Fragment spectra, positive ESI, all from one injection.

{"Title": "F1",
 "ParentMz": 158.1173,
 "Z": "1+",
 "peaks": [[56.0498,33,"C3H6N+"],[69.0699,20,"C5H9+ loss of C3H7NO2"],[70.0652,21,"C4H8N+ loss of C4H8O2"],[86.0963,60,"C5H12N+ loss of C3H4O2"],[87.0553,26],[102.0549,20,"C4H8NO2+ loss of C4H8"],[102.0912,18,"C5H12NO+ loss of C3H4O"],[112.0758,20,"C6H10NO+ loss of C2H6O"],[112.1120,100,"C7H14N+ loss of CH2O2"],[158.1167,28,"C8H16NO2+ (precursor)"]]}
ID: Likely formula C8H15NO2 ([M+H]+, ion C8H16NO2+). Estimated probability 0.87. It comes off at 3.8 min.
Candidates for C8H15NO2 [M+H]+, with the chance of each: 2-(ethenylamino)-4-methylpentanoic acid, C=CNC(CC(C)C)C(=O)O (0.13) | 2-methyl-4-(2-methylpropyl)-1,3-oxazolidin-5-one, CC(C)CC1NC(C)OC1=O (0.04) | none of these (0.83)

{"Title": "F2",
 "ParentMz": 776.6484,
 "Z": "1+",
 "peaks": [[60.0810,6,"C3H10N+"],[71.0729,4],[86.0963,30,"C5H12N+"],[98.9841,4,"H4O4P+"],[124.9997,22,"C2H6O4P+"],[184.0732,100,"C5H15NO4P+"]]}
ID: [M+H]+ of PC O-36:0, C44H90NO7P (rule-based lipid annotation). It comes off at 5.5 min.

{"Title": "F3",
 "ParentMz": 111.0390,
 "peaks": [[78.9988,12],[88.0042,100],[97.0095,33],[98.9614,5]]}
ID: No annotation. It comes off at 5.8 min.

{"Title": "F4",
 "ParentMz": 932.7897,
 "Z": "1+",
 "peaks": [[67.0543,100,"C5H7+"],[69.0699,56,"C5H9+"],[79.0542,63,"C6H7+"],[81.0699,100,"C6H9+"],[83.0855,38,"C6H11+"],[91.0542,41,"C7H7+"],[93.0699,78,"C7H9+"],[95.0854,87,"C7H11+"],[603.5344,65,"C39H71O4+"],[615.4970,55,"C39H67O5+"]]}
ID: Ion formula probably C57H106NO8+. It comes off at 5.2 min.

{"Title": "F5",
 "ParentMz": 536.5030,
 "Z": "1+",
 "peaks": [[56.0498,10,"C3H6N+"],[67.0543,7,"C5H7+"],[81.0698,8,"C6H9+"],[82.0651,24,"C5H8N+"],[250.2530,9,"C17H32N+"],[252.2682,7,"C17H34N+"],[262.2528,100,"C18H32N+"],[264.2683,43,"C18H34N+"],[280.2632,10,"C18H34NO+"],[518.4930,13,"C34H64NO2+ loss of H2O"]]}
ID: Level 3: Cer 34:2;O2 | C34H65NO3 | [M+H]+. Only the total of carbons and double bonds is known. It comes off at 3.8 min.

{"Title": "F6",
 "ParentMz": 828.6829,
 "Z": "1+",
 "peaks": [[60.0810,6,"C3H10N+"],[71.0729,4],[86.0963,33,"C5H12N+"],[98.9841,4,"H4O4P+"],[124.9997,22,"C2H6O4P+"],[184.0732,100,"C5H15NO4P+"]]}
ID: ether phosphatidylcholine; PC O-40:2; C48H94NO7P; [M+H]+. Sum composition; the individual chains are not resolved. It comes off at 5.7 min.

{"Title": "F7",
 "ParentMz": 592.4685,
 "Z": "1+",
 "peaks": [[55.0544,6,"C4H7+"],[57.0701,15,"C4H9+"],[60.0810,12,"C3H10N+"],[71.0856,8,"C5H11+"],[85.1010,5,"C6H13+"],[86.0964,27,"C5H12N+"],[104.1069,100,"C5H14NO+"],[124.9997,14,"C2H6O4P+"],[184.0733,18,"C5H15NO4P+"],[592.4686,17,"C32H67NO6P+ (precursor)"]]}
ID: [M+H]+ of LPC O-24:1, C32H66NO6P. Estimated probability 0.92. It comes off at 3.6 min.

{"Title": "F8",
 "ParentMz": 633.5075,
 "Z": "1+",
 "peaks": [[55.0545,63,"C4H7+"],[67.0543,100,"C5H7+"],[69.0699,60,"C5H9+"],[79.0542,47,"C6H7+"],[81.0699,74,"C6H9+"],[93.0698,41,"C7H9+"],[95.0854,58,"C7H11+"],[277.2163,92,"C18H29O2+"],[339.2883,49,"C21H39O3+"],[615.4962,57,"C39H67O5+ loss of H2O"]]}
ID: Ion formula C39H69O6+; adduct and structure open. Class: Glycerolipids. Estimated probability 0.93. It comes off at 3.9 min.

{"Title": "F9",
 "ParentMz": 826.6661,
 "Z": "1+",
 "peaks": [[60.0810,6,"C3H10N+"],[86.0963,31,"C5H12N+"],[124.9998,22,"C2H6O4P+"],[184.0732,100,"C5H15NO4P+"]]}
ID: Level 3: PC O-40:3 | C48H92NO7P | [M+H]+. It comes off at 4.0 min.

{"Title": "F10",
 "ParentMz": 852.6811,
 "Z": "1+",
 "peaks": [[60.0810,6,"C3H10N+"],[71.0729,4],[86.0963,31,"C5H12N+"],[98.9841,4,"H4O4P+"],[124.9998,23,"C2H6O4P+"],[184.0732,100,"C5H15NO4P+"]]}
ID: Level 3: PC O-42:4 | C50H94NO7P | [M+H]+. Sum composition; the individual chains are not resolved. It comes off at 3.7 min.

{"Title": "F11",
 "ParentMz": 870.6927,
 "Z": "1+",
 "peaks": [[86.0963,32,"C5H12N+"],[124.9997,21,"C2H6O4P+"],[184.0732,100,"C5H15NO4P+"]]}
ID: phosphatidylcholine; PC 42:2; C50H96NO8P; [M+H]+. It comes off at 5.5 min.

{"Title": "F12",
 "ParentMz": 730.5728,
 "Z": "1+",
 "peaks": [[55.0545,48,"C4H7+"],[57.0701,32,"C4H9+"],[67.0543,34,"C5H7+"],[69.0699,58,"C5H9+"],[81.0698,37,"C6H9+"],[83.0854,43,"C6H11+"],[95.0854,35,"C7H11+"],[339.2888,100,"C21H39O3+"],[367.3199,51,"C23H43O3+"],[589.5549,48,"C39H73O3+"]]}
ID: Ion formula C41H81NO7P+; adduct and structure open. Class: Glycerophospholipids. Estimated probability 1.00. It comes off at 3.8 min.

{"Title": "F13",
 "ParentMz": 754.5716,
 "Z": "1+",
 "peaks": [[67.0543,78,"C5H7+"],[69.0699,34,"C5H9+"],[79.0542,47,"C6H7+"],[81.0698,75,"C6H9+"],[91.0541,33,"C7H7+"],[93.0698,53,"C7H9+"],[95.0854,59,"C7H11+"],[363.2888,100,"C23H39O3+"],[365.3042,41,"C23H41O3+"],[391.3200,66,"C25H43O3+"]]}
ID: Likely formula C43H80NO7P ([M+H]+, ion C43H81NO7P+). Class: Glycerophospholipids. Estimated probability 0.96. It comes off at 3.6 min.

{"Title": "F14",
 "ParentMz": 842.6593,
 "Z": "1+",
 "peaks": [[60.0810,6,"C3H10N+"],[86.0963,32,"C5H12N+"],[124.9997,22,"C2H6O4P+"],[184.0732,100,"C5H15NO4P+"]]}
ID: Fragments are those of a phosphatidylcholine. Mass fits PC 40:2, C48H92NO8P, as [M+H]+. Only the total of carbons and double bonds is known. It comes off at 3.9 min.

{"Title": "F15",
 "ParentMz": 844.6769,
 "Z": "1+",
 "peaks": [[60.0810,5,"C3H10N+"],[86.0963,30,"C5H12N+"],[124.9997,22,"C2H6O4P+"],[184.0732,100,"C5H15NO4P+"]]}
ID: Level 3: PC 40:1 | C48H94NO8P | [M+H]+. Only the total of carbons and double bonds is known. It comes off at 5.6 min.

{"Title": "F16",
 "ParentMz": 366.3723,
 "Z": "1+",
 "peaks": [[55.0545,28,"C4H7+"],[57.0702,36,"C4H9+"],[69.0699,48,"C5H9+"],[81.0699,22,"C6H9+"],[83.0855,37,"C6H11+"],[95.0855,24,"C7H11+"],[97.1012,29,"C7H13+"],[184.0733,21],[349.3462,32,"C24H45O+ loss of NH3"],[366.3727,100,"C24H48NO+ (precursor)"]]}
ID: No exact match. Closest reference: FA 22:1 amide ([M+H]+ 338.3417), shifted by +28.0313 (+C2H4). (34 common, 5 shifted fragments) Formula C24H47NO, [M+H]+. Reads as C2H4 more (chain two carbons longer, or two methyls). It comes off at 3.7 min.

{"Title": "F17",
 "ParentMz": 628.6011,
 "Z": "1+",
 "peaks": [[67.0543,9,"C5H7+"],[81.0699,8,"C6H9+"],[82.0651,29,"C5H8N+"],[93.0699,7,"C7H9+"],[95.0855,8,"C7H11+"],[96.0807,7,"C6H10N+"],[252.2684,9,"C17H34N+"],[262.2529,52,"C18H32N+"],[264.2685,100,"C18H34N+"],[282.2792,11,"C18H36NO+"]]}
ID: Fragments are those of a ceramide. Mass fits Cer 42:3;O2, C42H79NO3, as [M+H-H2O]+. It comes off at 4.7 min.

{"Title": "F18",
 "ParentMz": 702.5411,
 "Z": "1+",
 "peaks": [[55.0545,22,"C4H7+"],[57.0701,12,"C4H9+"],[67.0543,20,"C5H7+"],[69.0699,25,"C5H9+"],[81.0698,22,"C6H9+"],[83.0854,18,"C6H11+"],[93.0698,12,"C7H9+"],[95.0854,20,"C7H11+"],[339.2888,100,"C21H39O3+"],[364.2606,26,"C18H39NO4P+"]]}
ID: Ion formula C39H77NO7P+; adduct and structure open. Class: Glycerophospholipids. Estimated probability 0.99. It comes off at 3.7 min.

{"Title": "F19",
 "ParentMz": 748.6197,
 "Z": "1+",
 "peaks": [[60.0810,7,"C3H10N+"],[71.0729,4],[86.0963,32,"C5H12N+"],[98.9841,4,"H4O4P+"],[124.9997,23,"C2H6O4P+"],[184.0732,100,"C5H15NO4P+"],[185.0768,6],[607.5569,5]]}
ID: [M+H]+ of PC O-34:0, C42H86NO7P (rule-based lipid annotation). Sum composition; the individual chains are not resolved. It comes off at 3.9 min.

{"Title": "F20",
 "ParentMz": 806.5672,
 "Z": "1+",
 "peaks": [[60.0810,6,"C3H10N+"],[71.0729,4],[86.0963,33,"C5H12N+"],[98.9841,4,"H4O4P+"],[124.9997,23,"C2H6O4P+"],[184.0732,100,"C5H15NO4P+"]]}
ID: [M+H]+ of PC 38:6, C46H80NO8P. Estimated probability 0.99. It comes off at 5.5 min.

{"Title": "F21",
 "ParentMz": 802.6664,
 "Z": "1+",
 "peaks": [[60.0809,6,"C3H10N+"],[86.0963,29,"C5H12N+"],[124.9997,21,"C2H6O4P+"],[184.0731,100,"C5H15NO4P+"]]}
ID: Level 3: PC O-38:1 | C46H92NO7P | [M+H]+. Only the total of carbons and double bonds is known. It comes off at 5.7 min.

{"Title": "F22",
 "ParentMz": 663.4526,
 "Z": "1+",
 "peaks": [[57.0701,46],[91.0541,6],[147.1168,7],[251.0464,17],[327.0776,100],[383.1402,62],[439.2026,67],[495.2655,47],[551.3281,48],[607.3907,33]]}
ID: No confident match or formula. It comes off at 4.6 min.

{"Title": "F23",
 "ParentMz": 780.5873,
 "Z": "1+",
 "peaks": [[55.0545,32,"C4H7+"],[67.0543,81,"C5H7+"],[79.0542,47,"C6H7+"],[81.0698,73,"C6H9+"],[91.0541,52,"C7H7+"],[93.0698,50,"C7H9+"],[95.0855,55,"C7H11+"],[184.0733,47,"C5H15NO4P+"],[389.3046,91,"C25H41O3+"],[391.3201,100,"C25H43O3+"]]}
ID: Ion formula C45H83NO7P+; adduct and structure open. Class: Glycerophospholipids. Estimated probability 0.96. It comes off at 3.7 min.

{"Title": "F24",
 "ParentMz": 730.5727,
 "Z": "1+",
 "peaks": [[55.0545,39,"C4H7+"],[67.0543,30,"C5H7+"],[69.0699,48,"C5H9+"],[81.0698,33,"C6H9+"],[83.0854,31,"C6H11+"],[95.0854,31,"C7H11+"],[339.2888,100,"C21H39O3+"],[367.3199,54,"C23H43O3+"],[392.2917,29,"C20H43NO4P+"],[589.5551,31,"C39H73O3+"]]}
ID: Ion formula C41H81NO7P+; adduct and structure open. Class: Glycerophospholipids. Estimated probability 1.00. It comes off at 4.2 min.

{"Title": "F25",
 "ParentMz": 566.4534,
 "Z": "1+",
 "peaks": [[57.0701,5,"C4H9+"],[60.0446,5,"C2H6NO+"],[60.0810,13,"C3H10N+"],[71.0730,4],[86.0964,27,"C5H12N+"],[104.1069,100,"C5H14NO+"],[124.9998,17,"C2H6O4P+"],[184.0733,16,"C5H15NO4P+"],[425.3984,6,"C27H53O3+"],[566.4539,24,"C30H65NO6P+ (precursor)"]]}
ID: Likely formula C30H64NO6P ([M+H]+, ion C30H65NO6P+). Class: Glycerophospholipids. Estimated probability 0.93. It comes off at 3.6 min.

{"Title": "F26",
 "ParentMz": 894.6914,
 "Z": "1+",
 "peaks": [[86.0963,30,"C5H12N+"],[98.9841,5,"H4O4P+"],[124.9997,23,"C2H6O4P+"],[184.0732,100,"C5H15NO4P+"]]}
ID: phosphatidylcholine; PC 44:4; C52H96NO8P; [M+H]+. Sum composition; the individual chains are not resolved. It comes off at 3.8 min.

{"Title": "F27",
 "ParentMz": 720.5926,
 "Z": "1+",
 "peaks": [[60.0810,6,"C3H10N+"],[86.0963,30,"C5H12N+"],[124.9997,21,"C2H6O4P+"],[184.0732,100,"C5H15NO4P+"],[185.0768,4]]}
ID: Ion formula C40H83NO7P+; adduct and structure open. Class: Glycerophospholipids. Estimated probability 1.00. It comes off at 5.7 min.

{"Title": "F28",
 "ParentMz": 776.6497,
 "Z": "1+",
 "peaks": [[60.0810,6,"C3H10N+"],[86.0964,33,"C5H12N+"],[124.9998,23,"C2H6O4P+"],[184.0733,100,"C5H15NO4P+"]]}
ID: [M+H]+ of PC O-36:0, C44H90NO7P (rule-based lipid annotation). Only the total of carbons and double bonds is known. It comes off at 5.1 min.

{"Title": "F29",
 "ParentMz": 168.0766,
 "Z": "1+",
 "peaks": [[56.0496,5,"C3H6N+"],[59.0606,9,"C2H7N2+"],[65.0388,5,"C5H5+"],[83.0603,11,"C4H7N2+ loss of C3H3NO2"],[92.0494,71,"C6H6N+ loss of CH4N2O2"],[93.0573,100,"C6H7N+•"],[98.0713,14,"C4H8N3+ loss of C3H2O2"],[124.0869,18,"C6H10N3+ loss of CO2"],[125.0710,5,"C6H9N2O+ loss of HNCO"],[153.0700,6]]}
ID: Ion formula C7H10N3O2+; adduct and structure open. Estimated probability 0.98. It comes off at 5.5 min.

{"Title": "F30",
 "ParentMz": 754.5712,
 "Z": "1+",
 "peaks": [[67.0543,68,"C5H7+"],[69.0699,30,"C5H9+"],[79.0542,44,"C6H7+"],[81.0698,63,"C6H9+"],[93.0698,52,"C7H9+"],[95.0854,49,"C7H11+"],[184.0732,72,"C5H15NO4P+"],[363.2889,100,"C23H39O3+"],[391.3202,46,"C25H43O3+"],[392.2919,35,"C20H43NO4P+"]]}
ID: Ion formula C43H81NO7P+; adduct and structure open. Class: Glycerophospholipids. Estimated probability 0.99. It comes off at 3.9 min.

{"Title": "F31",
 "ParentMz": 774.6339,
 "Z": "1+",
 "peaks": [[60.0810,6,"C3H10N+"],[86.0963,32,"C5H12N+"],[124.9997,22,"C2H6O4P+"],[184.0732,100,"C5H15NO4P+"]]}
ID: ether phosphatidylcholine; PC O-36:1; C44H88NO7P; [M+H]+. Sum composition; the individual chains are not resolved. It comes off at 3.8 min.

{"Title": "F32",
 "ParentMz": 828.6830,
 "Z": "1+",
 "peaks": [[60.0810,6,"C3H10N+"],[86.0964,31,"C5H12N+"],[124.9998,21,"C2H6O4P+"],[184.0733,100,"C5H15NO4P+"]]}
ID: Lipid: PC O-40:2 (C48H94NO7P, [M+H]+). It comes off at 4.8 min.

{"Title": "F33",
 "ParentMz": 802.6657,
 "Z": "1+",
 "peaks": [[60.0810,6,"C3H10N+"],[86.0963,29,"C5H12N+"],[124.9997,21,"C2H6O4P+"],[184.0732,100,"C5H15NO4P+"]]}
ID: ether phosphatidylcholine; PC O-38:1; C46H92NO7P; [M+H]+. It comes off at 4.4 min.

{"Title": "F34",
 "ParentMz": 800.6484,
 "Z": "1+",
 "peaks": [[60.0810,6,"C3H10N+"],[86.0963,31,"C5H12N+"],[124.9997,23,"C2H6O4P+"],[184.0732,100,"C5H15NO4P+"]]}
ID: Lipid: PC O-38:2 (C46H90NO7P, [M+H]+). It comes off at 3.7 min.

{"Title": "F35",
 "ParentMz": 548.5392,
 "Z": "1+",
 "peaks": [[56.0497,6,"C3H6N+"],[67.0543,7,"C5H7+"],[79.0541,6,"C6H7+"],[82.0650,28,"C5H8N+"],[96.0807,6,"C6H10N+"],[252.2683,8,"C17H34N+"],[264.2683,100,"C18H34N+"],[282.2788,10,"C18H36NO+"],[292.2995,45,"C20H38N+"],[548.5398,11,"C36H70NO2+ (precursor)"]]}
ID: Ion formula C36H70NO2+; adduct and structure open. Class: Sphingolipids. Estimated probability 1.00. It comes off at 4.3 min.

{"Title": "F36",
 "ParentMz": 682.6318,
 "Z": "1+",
 "peaks": [[55.0546,6,"C4H7+"],[57.0702,5,"C4H9+"],[60.0446,100,"C2H6NO+"],[67.0543,8,"C5H7+"],[69.0700,8,"C5H9+"],[81.0698,8,"C6H9+"],[95.0854,5,"C7H11+"],[262.2529,7,"C18H32N+"],[280.2634,20,"C18H34NO+"],[298.2743,15,"C18H36NO2+"]]}
ID: Ion formula C42H84NO5+; adduct and structure open. Class: Sphingolipids. Estimated probability 0.99. It comes off at 4.2 min.

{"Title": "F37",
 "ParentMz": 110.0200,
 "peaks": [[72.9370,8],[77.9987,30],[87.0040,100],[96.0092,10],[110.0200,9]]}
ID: Unknown. It comes off at 5.8 min.

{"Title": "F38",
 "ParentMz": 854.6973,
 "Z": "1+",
 "peaks": [[60.0810,6,"C3H10N+"],[86.0963,32,"C5H12N+"],[124.9997,22,"C2H6O4P+"],[184.0732,100,"C5H15NO4P+"]]}
ID: ether phosphatidylcholine; PC O-42:3; C50H96NO7P; [M+H]+. It comes off at 5.5 min.

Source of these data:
Organism or sample type: Mus musculus
Acquired on: Q Exactive
Preparation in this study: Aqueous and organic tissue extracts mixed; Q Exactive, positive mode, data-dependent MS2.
Material: oesophagus tissue
Extract: aqueous and organic extracts mixed
Method: Q Exactive, positive mode, ddMS2
Data set: Mice GIMap Oesophagus Positive
MassIVE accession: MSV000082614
